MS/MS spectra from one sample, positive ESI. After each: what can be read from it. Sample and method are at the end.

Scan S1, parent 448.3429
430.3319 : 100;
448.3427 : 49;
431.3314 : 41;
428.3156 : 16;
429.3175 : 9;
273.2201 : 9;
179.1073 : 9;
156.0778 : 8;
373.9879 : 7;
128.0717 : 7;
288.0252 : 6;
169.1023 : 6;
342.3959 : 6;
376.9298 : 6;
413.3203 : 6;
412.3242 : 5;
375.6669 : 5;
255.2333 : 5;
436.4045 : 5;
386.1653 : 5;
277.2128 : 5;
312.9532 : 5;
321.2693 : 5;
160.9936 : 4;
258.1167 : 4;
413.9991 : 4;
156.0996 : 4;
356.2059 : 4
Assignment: The ion is C27H46NO4+. Elutes at 213 s.
Peak formulas, by exact mass: 128.0717 C6H10NO2+; 169.1023 C13H13+; 179.1073 C11H15O2+; 255.2333 C16H31O2+; 273.2201 C19H29O+; 430.3319 C27H44NO3+ (H2O lost); 448.3427 C27H46NO4+ (precursor)

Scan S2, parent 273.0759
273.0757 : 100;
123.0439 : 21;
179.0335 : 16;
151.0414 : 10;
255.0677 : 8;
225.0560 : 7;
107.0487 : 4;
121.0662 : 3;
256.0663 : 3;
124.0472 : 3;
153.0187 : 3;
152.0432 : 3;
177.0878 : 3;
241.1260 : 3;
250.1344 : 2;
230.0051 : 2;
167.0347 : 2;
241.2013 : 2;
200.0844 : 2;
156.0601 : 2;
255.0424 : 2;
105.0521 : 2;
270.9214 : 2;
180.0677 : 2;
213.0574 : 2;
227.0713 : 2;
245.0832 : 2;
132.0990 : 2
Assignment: The ion is C15H13O5+. Elutes at 216 s.
Ranked candidates for C15H12O5 [M+H]+: BIDD:ER0071, O=C1c2c(O)cc(O)cc2OCC1c1ccc(O)cc1 21%; 6-Hydroxydihydrodaidzein, O=C1c2cc(O)c(O)cc2OCC1c1ccc(O)cc1 5%; 3-(2,5-dihydroxyphenyl)-7-hydroxy-3,4-dihydrochromen-2-one, O=C1Oc2cc(O)ccc2CC1c1cc(O)ccc1O 5%; something else 69%
Peak formulas, by exact mass: 107.0487 C7H7O+; 123.0439 C7H7O2+; 153.0187 C7H5O4+; 167.0347 C8H7O4+; 179.0335 C9H7O4+ (C6H6O lost); 225.0560 C14H9O3+ (CH4O2 lost); 227.0713 C14H11O3+ (CH2O2 lost); 273.0757 C15H13O5+ (precursor)

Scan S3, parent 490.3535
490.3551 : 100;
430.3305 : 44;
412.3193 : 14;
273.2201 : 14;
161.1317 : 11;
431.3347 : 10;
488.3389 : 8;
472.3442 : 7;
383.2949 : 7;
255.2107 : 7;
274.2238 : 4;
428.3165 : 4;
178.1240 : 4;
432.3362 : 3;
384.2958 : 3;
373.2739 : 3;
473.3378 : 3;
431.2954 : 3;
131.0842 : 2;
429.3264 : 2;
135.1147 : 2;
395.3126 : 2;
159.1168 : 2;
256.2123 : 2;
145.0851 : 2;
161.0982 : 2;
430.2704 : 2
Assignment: Likely formula C29H47NO5 ([M+H]+, ion C29H48NO5+). Elutes at 243 s.
Ranked candidates for C29H47NO5 [M+H]+: CC(=O)OC1CC(CO)CNC12OC1CC3C4CCC5CC(O)CCC5(C)C4CCC3(C)C1C2C (in silico) 15%; CC(=O)OC1CCC2(C)C(CCC3C2CCC2(C)C3CC3OC4(NCC(CO)CC4O)C(C)C32)C1 (in silico) 3%; something else 82%
Peak formulas, by exact mass: 131.0842 C10H11+; 145.0851 C7H13O3+; 159.1168 C12H15+; 161.1317 C12H17+; 255.2107 C19H27+; 273.2201 C19H29O+; 373.2739 C24H37O3+; 383.2949 C26H39O2+; 395.3126 C24H43O4+ (C5H5NO lost); 412.3193 C27H42NO2+ (C2H6O3 lost); 428.3165 C27H42NO3+ (C2H6O2 lost); 430.3305 C27H44NO3+ (C2H4O2 lost); 472.3442 C29H46NO4+ (H2O lost); 490.3551 C29H48NO5+ (precursor)

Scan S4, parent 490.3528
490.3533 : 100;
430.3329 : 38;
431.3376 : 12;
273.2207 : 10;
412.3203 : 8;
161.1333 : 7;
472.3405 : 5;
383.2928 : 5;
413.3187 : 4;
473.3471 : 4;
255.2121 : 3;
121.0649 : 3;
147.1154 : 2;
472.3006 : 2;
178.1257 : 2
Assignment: Likely formula C29H47NO5 ([M+H]+, ion C29H48NO5+). Elutes at 244 s.
Ranked candidates for C29H47NO5 [M+H]+: CC(=O)OC1CC(CO)CNC12OC1CC3C4CCC5CC(O)CCC5(C)C4CCC3(C)C1C2C (in silico) 15%; CC(=O)OC1CCC2(C)C(CCC3C2CCC2(C)C3CC3OC4(NCC(CO)CC4O)C(C)C32)C1 (in silico) 3%; something else 82%
Peak formulas, by exact mass: 121.0649 C8H9O+; 147.1154 C11H15+; 161.1333 C12H17+; 255.2121 C19H27+; 273.2207 C19H29O+; 383.2928 C26H39O2+; 412.3203 C27H42NO2+ (C2H6O3 lost); 430.3329 C27H44NO3+ (C2H4O2 lost); 472.3405 C29H46NO4+ (H2O lost); 490.3533 C29H48NO5+ (precursor)

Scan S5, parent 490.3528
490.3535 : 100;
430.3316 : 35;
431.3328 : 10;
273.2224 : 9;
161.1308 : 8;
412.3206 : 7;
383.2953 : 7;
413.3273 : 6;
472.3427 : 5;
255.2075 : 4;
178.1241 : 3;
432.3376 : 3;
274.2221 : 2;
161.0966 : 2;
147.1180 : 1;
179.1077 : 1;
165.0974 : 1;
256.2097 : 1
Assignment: Likely formula C29H47NO5 ([M+H]+, ion C29H48NO5+). Elutes at 244 s.
Ranked candidates for C29H47NO5 [M+H]+: CC(=O)OC1CC(CO)CNC12OC1CC3C4CCC5CC(O)CCC5(C)C4CCC3(C)C1C2C (in silico) 15%; CC(=O)OC1CCC2(C)C(CCC3C2CCC2(C)C3CC3OC4(NCC(CO)CC4O)C(C)C32)C1 (in silico) 3%; something else 82%
Peak formulas, by exact mass: 161.0966 C11H13O+; 179.1077 C11H15O2+; 273.2224 C19H29O+; 383.2953 C26H39O2+; 412.3206 C27H42NO2+ (C2H6O3 lost); 413.3273 C24H45O5+ (C5H3N lost); 430.3316 C27H44NO3+ (C2H4O2 lost); 472.3427 C29H46NO4+ (H2O lost); 490.3535 C29H48NO5+ (precursor)

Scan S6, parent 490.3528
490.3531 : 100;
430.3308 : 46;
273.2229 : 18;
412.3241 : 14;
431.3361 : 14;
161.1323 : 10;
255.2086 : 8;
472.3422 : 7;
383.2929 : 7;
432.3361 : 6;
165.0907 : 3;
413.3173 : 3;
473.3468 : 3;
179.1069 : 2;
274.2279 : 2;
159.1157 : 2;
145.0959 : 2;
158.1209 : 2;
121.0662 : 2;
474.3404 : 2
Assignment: Likely formula C29H47NO5 ([M+H]+, ion C29H48NO5+). Elutes at 245 s.
Ranked candidates for C29H47NO5 [M+H]+: CC(=O)OC1CC(CO)CNC12OC1CC3C4CCC5CC(O)CCC5(C)C4CCC3(C)C1C2C (in silico) 15%; CC(=O)OC1CCC2(C)C(CCC3C2CCC2(C)C3CC3OC4(NCC(CO)CC4O)C(C)C32)C1 (in silico) 3%; something else 82%
Peak formulas, by exact mass: 159.1157 C12H15+; 161.1323 C12H17+; 165.0907 C10H13O2+; 179.1069 C11H15O2+; 255.2086 C19H27+; 273.2229 C19H29O+; 383.2929 C26H39O2+; 430.3308 C27H44NO3+ (C2H4O2 lost); 472.3422 C29H46NO4+ (H2O lost); 490.3531 C29H48NO5+ (precursor)

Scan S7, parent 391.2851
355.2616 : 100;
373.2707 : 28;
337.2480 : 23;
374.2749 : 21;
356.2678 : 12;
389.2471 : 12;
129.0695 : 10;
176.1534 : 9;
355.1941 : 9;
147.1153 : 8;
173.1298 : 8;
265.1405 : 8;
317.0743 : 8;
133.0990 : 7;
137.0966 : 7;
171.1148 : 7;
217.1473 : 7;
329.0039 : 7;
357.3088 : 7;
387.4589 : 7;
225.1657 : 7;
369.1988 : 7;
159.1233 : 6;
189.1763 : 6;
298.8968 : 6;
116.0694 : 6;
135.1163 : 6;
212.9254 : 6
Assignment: The ion is C24H39O4+. Class: Steroids and steroid derivatives. Elutes at 251 s.
Peak formulas, by exact mass: 129.0695 C10H9+; 135.1163 C10H15+; 137.0966 C9H13O+; 147.1153 C11H15+; 355.2616 C24H35O2+ (2 H2O lost); 373.2707 C24H37O3+ (H2O lost)

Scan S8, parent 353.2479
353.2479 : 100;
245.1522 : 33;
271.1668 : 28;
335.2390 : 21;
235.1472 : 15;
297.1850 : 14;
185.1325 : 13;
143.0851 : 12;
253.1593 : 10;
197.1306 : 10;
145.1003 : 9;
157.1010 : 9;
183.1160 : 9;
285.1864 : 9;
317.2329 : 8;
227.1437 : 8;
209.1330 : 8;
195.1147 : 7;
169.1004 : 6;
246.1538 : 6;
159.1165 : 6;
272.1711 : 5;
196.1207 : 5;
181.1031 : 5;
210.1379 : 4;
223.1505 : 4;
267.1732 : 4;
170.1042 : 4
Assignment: The ion is C24H33O2+. Possibly formed in the source. Elutes at 253 s.
Peak formulas, by exact mass: 143.0851 C11H11+; 145.1003 C11H13+; 157.1010 C12H13+; 159.1165 C12H15+; 169.1004 C13H13+; 183.1160 C14H15+; 185.1325 C14H17+; 197.1306 C15H17+; 209.1330 C16H17+; 227.1437 C16H19O+; 235.1472 C18H19+; 245.1522 C16H21O2+; 253.1593 C18H21O+; 267.1732 C19H23O+ (C5H10O lost); 271.1668 C18H23O2+ (C6H10 lost); 285.1864 C19H25O2+ (C5H8 lost); 297.1850 C20H25O2+ (C4H8 lost); 335.2390 C24H31O+ (H2O lost); 353.2479 C24H33O2+ (precursor)

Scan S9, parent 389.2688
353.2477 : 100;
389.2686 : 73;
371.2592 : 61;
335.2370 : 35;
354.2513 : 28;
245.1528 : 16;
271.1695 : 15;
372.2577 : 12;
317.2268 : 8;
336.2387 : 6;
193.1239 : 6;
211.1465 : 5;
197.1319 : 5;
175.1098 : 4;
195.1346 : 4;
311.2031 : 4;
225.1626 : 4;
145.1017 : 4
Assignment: The ion is C24H37O4+. Elutes at 253 s.
Peak formulas, by exact mass: 145.1017 C11H13+; 197.1319 C15H17+; 211.1465 C16H19+; 225.1626 C17H21+; 245.1528 C16H21O2+; 271.1695 C18H23O2+; 317.2268 C24H29+ (H8O4 lost); 335.2370 C24H31O+ (3 H2O lost); 353.2477 C24H33O2+ (2 H2O lost); 371.2592 C24H35O3+ (H2O lost); 389.2686 C24H37O4+ (precursor)

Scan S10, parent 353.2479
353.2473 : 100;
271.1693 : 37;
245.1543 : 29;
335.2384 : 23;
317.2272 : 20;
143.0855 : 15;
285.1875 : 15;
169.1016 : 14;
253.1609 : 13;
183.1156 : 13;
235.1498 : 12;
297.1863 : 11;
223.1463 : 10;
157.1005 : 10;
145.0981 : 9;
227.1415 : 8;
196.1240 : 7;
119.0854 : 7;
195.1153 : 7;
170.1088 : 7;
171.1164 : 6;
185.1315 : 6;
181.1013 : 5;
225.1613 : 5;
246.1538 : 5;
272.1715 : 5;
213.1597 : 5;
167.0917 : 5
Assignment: The ion is C24H33O2+. Possibly formed in the source. Elutes at 253 s.
Peak formulas, by exact mass: 119.0854 C9H11+; 143.0855 C11H11+; 157.1005 C12H13+; 169.1016 C13H13+; 171.1164 C13H15+; 181.1013 C14H13+; 183.1156 C14H15+; 185.1315 C14H17+; 195.1153 C15H15+; 223.1463 C17H19+; 227.1415 C16H19O+; 235.1498 C18H19+; 245.1543 C16H21O2+; 271.1693 C18H23O2+ (C6H10 lost); 297.1863 C20H25O2+ (C4H8 lost); 317.2272 C24H29+ (2 H2O lost); 335.2384 C24H31O+ (H2O lost); 353.2473 C24H33O2+ (precursor)

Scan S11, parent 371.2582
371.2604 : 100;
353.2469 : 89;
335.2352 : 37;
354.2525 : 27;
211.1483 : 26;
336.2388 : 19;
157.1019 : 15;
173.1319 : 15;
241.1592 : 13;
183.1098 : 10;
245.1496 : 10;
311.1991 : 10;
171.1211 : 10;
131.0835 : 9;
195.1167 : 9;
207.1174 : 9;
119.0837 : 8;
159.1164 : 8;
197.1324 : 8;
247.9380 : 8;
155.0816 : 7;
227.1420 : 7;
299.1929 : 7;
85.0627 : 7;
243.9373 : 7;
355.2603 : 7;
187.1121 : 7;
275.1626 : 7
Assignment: The ion is C24H35O3+. Elutes at 254 s.
Peak formulas, by exact mass: 157.1019 C12H13+; 159.1164 C12H15+; 173.1319 C13H17+; 187.1121 C13H15O+; 195.1167 C15H15+; 197.1324 C15H17+; 211.1483 C16H19+; 227.1420 C16H19O+; 241.1592 C17H21O+; 275.1626 C17H23O3+ (C7H12 lost); 311.1991 C21H27O2+ (C3H8O lost); 335.2352 C24H31O+ (2 H2O lost); 353.2469 C24H33O2+ (H2O lost); 371.2604 C24H35O3+ (precursor)

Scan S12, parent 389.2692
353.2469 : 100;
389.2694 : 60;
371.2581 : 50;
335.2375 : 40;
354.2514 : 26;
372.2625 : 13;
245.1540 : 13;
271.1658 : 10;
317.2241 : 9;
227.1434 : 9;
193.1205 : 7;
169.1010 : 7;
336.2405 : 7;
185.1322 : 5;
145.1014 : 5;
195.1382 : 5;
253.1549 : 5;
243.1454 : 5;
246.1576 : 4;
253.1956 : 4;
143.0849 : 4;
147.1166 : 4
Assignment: The ion is C24H37O4+. Elutes at 254 s.
Peak formulas, by exact mass: 143.0849 C11H11+; 145.1014 C11H13+; 147.1166 C11H15+; 169.1010 C13H13+; 185.1322 C14H17+; 193.1205 C12H17O2+; 195.1382 C12H19O2+; 227.1434 C16H19O+; 245.1540 C16H21O2+; 253.1956 C19H25+; 317.2241 C24H29+ (H8O4 lost); 335.2375 C24H31O+ (3 H2O lost); 353.2469 C24H33O2+ (2 H2O lost); 371.2581 C24H35O3+ (H2O lost); 389.2694 C24H37O4+ (precursor)

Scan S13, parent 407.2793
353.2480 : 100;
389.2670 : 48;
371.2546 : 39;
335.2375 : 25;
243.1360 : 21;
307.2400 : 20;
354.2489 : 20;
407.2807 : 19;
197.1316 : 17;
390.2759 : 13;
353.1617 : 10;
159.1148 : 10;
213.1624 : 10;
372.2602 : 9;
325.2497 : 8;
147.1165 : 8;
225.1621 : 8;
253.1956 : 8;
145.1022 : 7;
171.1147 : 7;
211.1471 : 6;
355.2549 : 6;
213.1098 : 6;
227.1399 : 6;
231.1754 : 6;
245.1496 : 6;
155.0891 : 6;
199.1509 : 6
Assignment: Level 3: C24H38O5 | [M+H]+ | 3-alpha-7-beta-12-keto or isomer | C1(=O)CC2C(C(O)CC3CC(O)CCC32C)C2CCC(C(C)CCC(=O)O)C12C. Elutes at 254 s.
Peak formulas, by exact mass: 145.1022 C11H13+; 147.1165 C11H15+; 197.1316 C15H17+; 211.1471 C16H19+; 213.1624 C16H21+; 231.1754 C16H23O+; 307.2400 C23H31+; 325.2497 C23H33O+ (CH6O4 lost); 335.2375 C24H31O+ (H8O4 lost); 353.2480 C24H33O2+ (3 H2O lost); 371.2546 C24H35O3+ (2 H2O lost); 389.2670 C24H37O4+ (H2O lost); 407.2807 C24H39O5+ (precursor)

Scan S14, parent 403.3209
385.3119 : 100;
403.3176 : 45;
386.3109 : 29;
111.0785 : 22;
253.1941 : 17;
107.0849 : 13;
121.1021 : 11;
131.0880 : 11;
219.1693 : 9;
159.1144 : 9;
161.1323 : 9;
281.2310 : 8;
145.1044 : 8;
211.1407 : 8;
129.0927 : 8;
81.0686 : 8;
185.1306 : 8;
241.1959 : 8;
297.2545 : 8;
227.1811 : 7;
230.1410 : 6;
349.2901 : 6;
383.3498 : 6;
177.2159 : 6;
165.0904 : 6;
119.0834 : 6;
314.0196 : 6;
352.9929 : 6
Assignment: The ion is C26H43O3+. Elutes at 268 s.
Peak formulas, by exact mass: 81.0686 C6H9+; 107.0849 C8H11+; 121.1021 C9H13+; 161.1323 C12H17+; 165.0904 C10H13O2+; 241.1959 C18H25+; 349.2901 C26H37+ (3 H2O lost); 385.3119 C26H41O2+ (H2O lost); 403.3176 C26H43O3+ (precursor)

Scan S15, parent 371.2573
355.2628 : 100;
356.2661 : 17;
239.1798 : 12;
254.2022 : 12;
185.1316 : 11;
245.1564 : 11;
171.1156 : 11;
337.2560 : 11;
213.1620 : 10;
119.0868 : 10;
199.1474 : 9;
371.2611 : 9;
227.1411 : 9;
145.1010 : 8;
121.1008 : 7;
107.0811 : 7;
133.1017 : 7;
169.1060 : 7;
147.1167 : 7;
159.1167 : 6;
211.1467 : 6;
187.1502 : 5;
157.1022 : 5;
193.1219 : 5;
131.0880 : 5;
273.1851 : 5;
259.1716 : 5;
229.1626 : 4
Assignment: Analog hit: cholic acid | CC(CCC(=O)O)C1CCC2C3C(O)CC4CC(O)CCC4(C)C3CC(O)C12C | [M+H-2H2O]+ | delta -2.0157 | -H2. That gives C24H35O3+. The scaffold is a hypothesis. Elutes at 270 s.
Peak formulas, by exact mass: 121.1008 C9H13+; 133.1017 C10H13+; 145.1010 C11H13+; 147.1167 C11H15+; 157.1022 C12H13+; 159.1167 C12H15+; 171.1156 C13H15+; 185.1316 C14H17+; 199.1474 C15H19+; 211.1467 C16H19+; 213.1620 C16H21+; 227.1411 C16H19O+; 239.1798 C18H23+; 273.1851 C18H25O2+ (C6H10O lost); 371.2611 C24H35O3+ (precursor)

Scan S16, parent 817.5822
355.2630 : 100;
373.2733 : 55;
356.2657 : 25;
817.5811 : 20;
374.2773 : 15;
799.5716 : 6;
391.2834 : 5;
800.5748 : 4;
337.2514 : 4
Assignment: The ion is C48H81O10+. Class: Steroids and steroid derivatives. Elutes at 272 s.
Ranked candidates for C24H40O5 [2M+H]+: cholic acid, CC(CCC(=O)O)C1CCC2C3C(O)CC4CC(O)CCC4(C)C3CC(O)C12C 30%; something else 70%
Peak formulas, by exact mass: 337.2514 C24H33O+; 355.2630 C24H35O2+; 373.2733 C24H37O3+; 391.2834 C24H39O4+; 799.5716 C48H79O9+ (H2O lost); 817.5811 C48H81O10+ (precursor)

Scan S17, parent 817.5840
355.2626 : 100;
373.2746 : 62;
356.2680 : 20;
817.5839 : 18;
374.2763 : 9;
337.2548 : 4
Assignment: The ion is C48H81O10+. Class: Steroids and steroid derivatives. Elutes at 273 s.
Ranked candidates for C24H40O5 [2M+H]+: cholic acid, CC(CCC(=O)O)C1CCC2C3C(O)CC4CC(O)CCC4(C)C3CC(O)C12C 30%; something else 70%
Peak formulas, by exact mass: 337.2548 C24H33O+; 355.2626 C24H35O2+; 373.2746 C24H37O3+; 817.5839 C48H81O10+ (precursor)

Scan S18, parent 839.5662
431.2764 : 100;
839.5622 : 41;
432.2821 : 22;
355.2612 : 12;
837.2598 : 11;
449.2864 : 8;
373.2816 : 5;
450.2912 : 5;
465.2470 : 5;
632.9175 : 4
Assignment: The ion is C48H80NaO10+. Class: Steroids and steroid derivatives. Elutes at 273 s.

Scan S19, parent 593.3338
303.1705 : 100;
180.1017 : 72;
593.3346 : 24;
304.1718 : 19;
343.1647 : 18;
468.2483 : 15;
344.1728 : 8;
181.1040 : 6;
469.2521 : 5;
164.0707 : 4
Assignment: Likely formula C33H44N4O6 ([M+H]+, ion C33H45N4O6+). Class: Tetrapyrroles and derivatives. Elutes at 276 s.
Ranked candidates for C33H44N4O6 [M+H]+: Urobilinogen, CCC1=C(C)C(Cc2[nH]c(Cc3[nH]c(CC4NC(=O)C(C)=C4CC)c(C)c3CCC(=O)O)c(CCC(=O)O)c2C)NC1=O 47%; CCC1=C(C)C(Cc2[nH]c(Cc3[nH]c(CC4NC(=O)C(CC)=C4C)c(C)c3CCC(=O)O)c(CCC(=O)O)c2C)NC1=O 14%; something else 39%
Peak formulas, by exact mass: 164.0707 C9H10NO2+; 180.1017 C10H14NO2+; 303.1705 C17H23N2O3+; 343.1647 C19H23N2O4+; 468.2483 C26H34N3O5+; 593.3346 C33H45N4O6+ (precursor)

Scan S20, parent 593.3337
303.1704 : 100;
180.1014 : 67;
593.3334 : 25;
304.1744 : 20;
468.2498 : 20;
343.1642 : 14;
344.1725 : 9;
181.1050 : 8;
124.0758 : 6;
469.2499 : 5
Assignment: Likely formula C33H44N4O6 ([M+H]+, ion C33H45N4O6+). Elutes at 276 s.
Ranked candidates for C33H44N4O6 [M+H]+: Urobilinogen, CCC1=C(C)C(Cc2[nH]c(Cc3[nH]c(CC4NC(=O)C(C)=C4CC)c(C)c3CCC(=O)O)c(CCC(=O)O)c2C)NC1=O 47%; CCC1=C(C)C(Cc2[nH]c(Cc3[nH]c(CC4NC(=O)C(CC)=C4C)c(C)c3CCC(=O)O)c(CCC(=O)O)c2C)NC1=O 14%; something else 39%
Peak formulas, by exact mass: 124.0758 C7H10NO+; 180.1014 C10H14NO2+; 303.1704 C17H23N2O3+; 343.1642 C19H23N2O4+; 469.2499 C30H33N2O3+; 593.3334 C33H45N4O6+ (precursor)

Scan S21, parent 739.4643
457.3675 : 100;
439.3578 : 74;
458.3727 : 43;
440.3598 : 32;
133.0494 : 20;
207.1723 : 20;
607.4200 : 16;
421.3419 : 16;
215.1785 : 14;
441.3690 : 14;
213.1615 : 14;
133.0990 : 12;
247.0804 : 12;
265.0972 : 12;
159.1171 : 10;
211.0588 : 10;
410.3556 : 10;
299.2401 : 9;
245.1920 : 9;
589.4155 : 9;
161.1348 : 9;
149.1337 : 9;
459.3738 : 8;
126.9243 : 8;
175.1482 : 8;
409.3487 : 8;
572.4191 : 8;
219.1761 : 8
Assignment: Likely formula C40H66O12 ([M+H]+, ion C40H67O12+). Class: Prenol lipids. Elutes at 277 s.
Peak formulas, by exact mass: 133.0494 C5H9O4+; 159.1171 C12H15+; 175.1482 C13H19+; 207.1723 C14H23O+; 211.0588 C10H11O5+; 215.1785 C16H23+; 247.0804 C10H15O7+; 409.3487 C29H45O+; 439.3578 C30H47O2+; 441.3690 C30H49O2+; 457.3675 C30H49O3+; 607.4200 C35H59O8+

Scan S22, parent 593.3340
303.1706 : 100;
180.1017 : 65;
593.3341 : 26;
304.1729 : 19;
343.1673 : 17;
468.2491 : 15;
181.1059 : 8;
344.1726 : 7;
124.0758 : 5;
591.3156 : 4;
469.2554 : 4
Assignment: Likely formula C33H44N4O6 ([M+H]+, ion C33H45N4O6+). Class: Tetrapyrroles and derivatives. Elutes at 277 s.
Ranked candidates for C33H44N4O6 [M+H]+: Urobilinogen, CCC1=C(C)C(Cc2[nH]c(Cc3[nH]c(CC4NC(=O)C(C)=C4CC)c(C)c3CCC(=O)O)c(CCC(=O)O)c2C)NC1=O 47%; CCC1=C(C)C(Cc2[nH]c(Cc3[nH]c(CC4NC(=O)C(CC)=C4C)c(C)c3CCC(=O)O)c(CCC(=O)O)c2C)NC1=O 14%; something else 39%
Peak formulas, by exact mass: 124.0758 C7H10NO+; 180.1017 C10H14NO2+; 303.1706 C17H23N2O3+; 593.3341 C33H45N4O6+ (precursor)

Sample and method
Organism: Homo sapiens
Instrument: impact
Sample: method: C18 reverse phase, ESI positive, Maxis Impact HD; extract: ethanol-water (9:1); time: day 18; clinical group: healthy; material: feces
Data set: Malawi Legume Study
